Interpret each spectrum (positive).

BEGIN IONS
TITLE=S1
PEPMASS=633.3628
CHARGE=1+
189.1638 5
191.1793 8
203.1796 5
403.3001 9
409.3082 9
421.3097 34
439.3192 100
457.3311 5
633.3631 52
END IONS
Composition C35H53O10+; not identified further. Retention time: 382 s.
Peak assignments: 189.1638 C14H21+; 191.1793 C14H23+; 203.1796 C15H23+; 403.3001 C29H39O+; 421.3097 C29H41O2+; 439.3192 C29H43O3+; 457.3311 C29H45O4+; 633.3631 precursor

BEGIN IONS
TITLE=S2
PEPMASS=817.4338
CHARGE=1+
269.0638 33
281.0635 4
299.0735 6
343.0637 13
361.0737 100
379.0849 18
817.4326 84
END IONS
Zingibroside R1, CC1(C)CCC2(C(=O)O)CCC3(C)C(=CCC4C5(C)CCC(OC6OC(C(=O)O)C(O)C(O)C6OC6OC(CO)C(O)C(O)C6O)C(C)(C)C5CCC43C)C2C1 or a close isomer (C42H66O14, [M+Na]+). Retention time: 434 s.
Candidates for C42H66O14 [M+Na]+, with the chance of each: Zingibroside R1, CC1(C)CCC2(C(=O)O)CCC3(C)C(=CCC4C5(C)CCC(OC6OC(C(=O)O)C(O)C(O)C6OC6OC(CO)C(O)C(O)C6O)C(C)(C)C5CCC43C)C2C1, p=0.18; CC1(C)CC(=O)C2(C)CCC3(C)C(=CCC4C5(C)CCC(OC6OC(C(=O)O)C(O)C(O)C6OC6OC(CO)C(O)C(O)C6O)C(C)(CO)C5CCC43C)C2C1, p=0.06; Calendulaglycoside E, CC1(C)CCC2(C(=O)O)CCC3(C)C(=CCC4C5(C)CCC(OC6OC(C(=O)O)C(OC7OC(CO)C(O)C(O)C7O)C(O)C6O)C(C)(C)C5CCC43C)C2C1, p=0.06; CC1(C)CCC2(C(=O)O)CCC3(C)C(=CCC4C5(C)CCC(OC6OC(C(=O)O)C(O)C(OC7OC(CO)C(O)C(O)C7O)C6O)C(C)(C)C5CCC43C)C2C1, p=0.04; not listed, p=0.66
Peak assignments: 269.0638 C10H14NaO7+; 281.0635 C11H14NaO7+; 299.0735 C11H16NaO8+; 343.0637 C12H16NaO10+; 361.0737 C12H18NaO11+; 379.0849 C12H20NaO12+; 817.4326 precursor

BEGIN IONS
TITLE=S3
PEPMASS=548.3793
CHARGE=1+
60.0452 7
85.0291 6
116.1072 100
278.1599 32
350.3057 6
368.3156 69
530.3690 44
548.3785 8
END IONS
Ion C28H54NO9+, likely [M+H]+ of C28H53NO9; structure open. Retention time: 391 s.
Peak assignments: 60.0452 C2H6NO+; 85.0291 C4H5O2+; 116.1072 C6H14NO+; 278.1599 C12H24NO6+; 350.3057 C22H40NO2+; 368.3156 C22H42NO3+; 530.3690 C28H52NO8+; 548.3785 precursor

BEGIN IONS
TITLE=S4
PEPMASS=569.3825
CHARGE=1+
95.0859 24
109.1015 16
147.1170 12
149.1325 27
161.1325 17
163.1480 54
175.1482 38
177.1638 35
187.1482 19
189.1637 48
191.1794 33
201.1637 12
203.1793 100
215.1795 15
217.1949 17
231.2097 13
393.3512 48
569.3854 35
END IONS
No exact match. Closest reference: Betulonic acid, C=C(C)C1CCC2(C(=O)O)CCC3(C)C(CCC4C5(C)CCC(=O)C(C)(C)C5CCC43C)C12 ([M+H-H2O]+ 437.3414), shifted by +132.0423 (+C5H8O4). Ion formula C35H53O6+. Treat the relationship as a lead only. Retention time: 381 s.
Peak assignments: 95.0859 C7H11+; 109.1015 C8H13+; 147.1170 C11H15+; 149.1325 C11H17+; 161.1325 C12H17+; 163.1480 C12H19+; 175.1482 C13H19+; 177.1638 C13H21+; 187.1482 C14H19+; 189.1637 C14H21+; 191.1794 C14H23+; 201.1637 C15H21+; 203.1793 C15H23+; 215.1795 C16H23+; 217.1949 C16H25+; 569.3854 precursor

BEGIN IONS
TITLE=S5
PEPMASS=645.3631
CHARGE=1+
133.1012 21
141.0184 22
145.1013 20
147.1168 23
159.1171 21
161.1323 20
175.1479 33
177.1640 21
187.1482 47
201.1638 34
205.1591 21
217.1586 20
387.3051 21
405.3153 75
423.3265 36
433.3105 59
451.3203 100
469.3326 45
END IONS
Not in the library, but it fragments like 3-O-Galloylarjungenin (CC1(C)CCC2(C(=O)O)CCC3(C)C(=CCC4C5(C)CC(O)C(OC(=O)c6cc(O)c(O)c(O)c6)C(C)(CO)C5CCC43C)C2C1O) offset by -12.0000 = -C. Ion C36H53O10+, neutral C36H52O10. The formula is firmer than the structure. Retention time: 421 s.
Peak assignments: 133.1012 C10H13+; 141.0184 C6H5O4+; 145.1013 C11H13+; 147.1168 C11H15+; 159.1171 C12H15+; 161.1323 C12H17+; 175.1479 C13H19+; 177.1640 C13H21+; 187.1482 C14H19+; 201.1638 C15H21+; 205.1591 C14H21O+; 217.1586 C15H21O+; 387.3051 C29H39+; 405.3153 C29H41O+; 423.3265 C29H43O2+; 433.3105 C30H41O2+; 451.3203 C30H43O3+; 469.3326 C30H45O4+

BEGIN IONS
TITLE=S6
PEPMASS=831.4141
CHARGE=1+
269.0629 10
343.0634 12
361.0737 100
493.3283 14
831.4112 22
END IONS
Ion C42H64NaO15+, likely [M+Na]+ of C42H64O15; structure open. Retention time: 390 s.
Peak assignments: 269.0629 C10H14NaO7+; 343.0634 C12H16NaO10+; 361.0737 C12H18NaO11+; 493.3283 C30H46NaO4+; 831.4112 precursor

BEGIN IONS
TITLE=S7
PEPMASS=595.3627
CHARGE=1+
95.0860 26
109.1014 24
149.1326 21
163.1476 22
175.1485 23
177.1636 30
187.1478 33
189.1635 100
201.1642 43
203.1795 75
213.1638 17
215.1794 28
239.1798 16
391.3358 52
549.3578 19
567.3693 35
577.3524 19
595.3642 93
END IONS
Best ion formula, uncertain: C36H51O7+. Retention time: 432 s.
Peak assignments: 95.0860 C7H11+; 109.1014 C8H13+; 149.1326 C11H17+; 163.1476 C12H19+; 175.1485 C13H19+; 177.1636 C13H21+; 187.1478 C14H19+; 189.1635 C14H21+; 201.1642 C15H21+; 203.1795 C15H23+; 213.1638 C16H21+; 215.1794 C16H23+; 239.1798 C18H23+; 391.3358 C29H43+; 549.3578 C35H49O5+; 567.3693 C35H51O6+; 577.3524 C36H49O6+; 595.3642 precursor

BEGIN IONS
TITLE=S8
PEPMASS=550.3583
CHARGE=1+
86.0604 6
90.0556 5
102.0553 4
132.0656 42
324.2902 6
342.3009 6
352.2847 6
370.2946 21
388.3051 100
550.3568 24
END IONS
Ion C27H52NO10+, likely [M+H]+ of C27H51NO10; structure open. Retention time: 419 s.
Peak assignments: 86.0604 C4H8NO+; 90.0556 C3H8NO2+; 102.0553 C4H8NO2+; 132.0656 C5H10NO3+; 324.2902 C20H38NO2+; 342.3009 C20H40NO3+; 352.2847 C21H38NO3+; 370.2946 C21H40NO4+; 388.3051 C21H42NO5+; 550.3568 precursor

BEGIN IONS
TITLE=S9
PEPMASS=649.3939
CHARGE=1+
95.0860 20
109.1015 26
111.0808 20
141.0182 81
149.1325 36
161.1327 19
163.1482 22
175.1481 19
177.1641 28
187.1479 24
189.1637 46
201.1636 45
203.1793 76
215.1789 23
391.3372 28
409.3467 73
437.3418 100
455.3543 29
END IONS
CC1(C)CCC2(C(=O)O)CCC3(C)C(=CCC4C5(C)CCC(OC6OC(C(=O)O)C(O)C(O)C6O)C(C)(CO)C5CCC43C)C2C1 or a close isomer (C36H56O10, [M+H]+). Likely class: Prenol lipids. Retention time: 400 s.
Candidates for C36H56O10 [M+H]+, with the chance of each: CC1(C)CCC2(C(=O)O)CCC3(C)C(=CCC4C5(C)CCC(OC6OC(C(=O)O)C(O)C(O)C6O)C(C)(CO)C5CCC43C)C2C1, p=0.48; not listed, p=0.52
Peak assignments: 95.0860 C7H11+; 109.1015 C8H13+; 111.0808 C7H11O+; 141.0182 C6H5O4+; 149.1325 C11H17+; 161.1327 C12H17+; 163.1482 C12H19+; 175.1481 C13H19+; 177.1641 C13H21+; 187.1479 C14H19+; 189.1637 C14H21+; 201.1636 C15H21+; 203.1793 C15H23+; 215.1789 C16H23+; 391.3372 C29H43+; 409.3467 C29H45O+; 437.3418 C30H45O2+

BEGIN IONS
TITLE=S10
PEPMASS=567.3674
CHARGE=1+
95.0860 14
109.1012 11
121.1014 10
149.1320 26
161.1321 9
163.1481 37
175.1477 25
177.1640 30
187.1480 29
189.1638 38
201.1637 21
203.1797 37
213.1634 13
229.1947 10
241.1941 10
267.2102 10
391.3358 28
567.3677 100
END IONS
Composition C35H51O6+; not identified further. Retention time: 433 s.
Peak assignments: 95.0860 C7H11+; 109.1012 C8H13+; 121.1014 C9H13+; 149.1320 C11H17+; 161.1321 C12H17+; 163.1481 C12H19+; 175.1477 C13H19+; 177.1640 C13H21+; 187.1480 C14H19+; 189.1638 C14H21+; 201.1637 C15H21+; 203.1797 C15H23+; 213.1634 C16H21+; 229.1947 C17H25+; 241.1941 C18H25+; 267.2102 C20H27+; 391.3358 C29H43+; 567.3677 precursor

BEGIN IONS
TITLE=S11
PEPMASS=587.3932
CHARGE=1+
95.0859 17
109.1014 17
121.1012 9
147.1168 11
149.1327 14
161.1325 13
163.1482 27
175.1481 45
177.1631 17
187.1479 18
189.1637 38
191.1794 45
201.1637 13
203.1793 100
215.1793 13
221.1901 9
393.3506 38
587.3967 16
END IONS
Level 3: related to the [M+H]+ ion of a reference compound, CC(=O)OCC1(C)C(OC(C)=O)CCC2(C)CC3CCC4=C(CC(=O)C5C4(C)CCC(OC(C)=O)C5(C)C)CC3(C)CC21, with -C (-12.0000 Da). That gives C35H54O7 ([M+H]+). The formula is firmer than the structure. Retention time: 380 s.
Peak assignments: 95.0859 C7H11+; 109.1014 C8H13+; 121.1012 C9H13+; 147.1168 C11H15+; 149.1327 C11H17+; 161.1325 C12H17+; 163.1482 C12H19+; 175.1481 C13H19+; 177.1631 C13H21+; 187.1479 C14H19+; 189.1637 C14H21+; 191.1794 C14H23+; 201.1637 C15H21+; 203.1793 C15H23+; 215.1793 C16H23+; 393.3506 C29H45+; 587.3967 precursor

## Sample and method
Sample origin: Sesbania emerus
Acquired on: Orbitrap Fusion
Setting: botanical garden, adult live plants
Project: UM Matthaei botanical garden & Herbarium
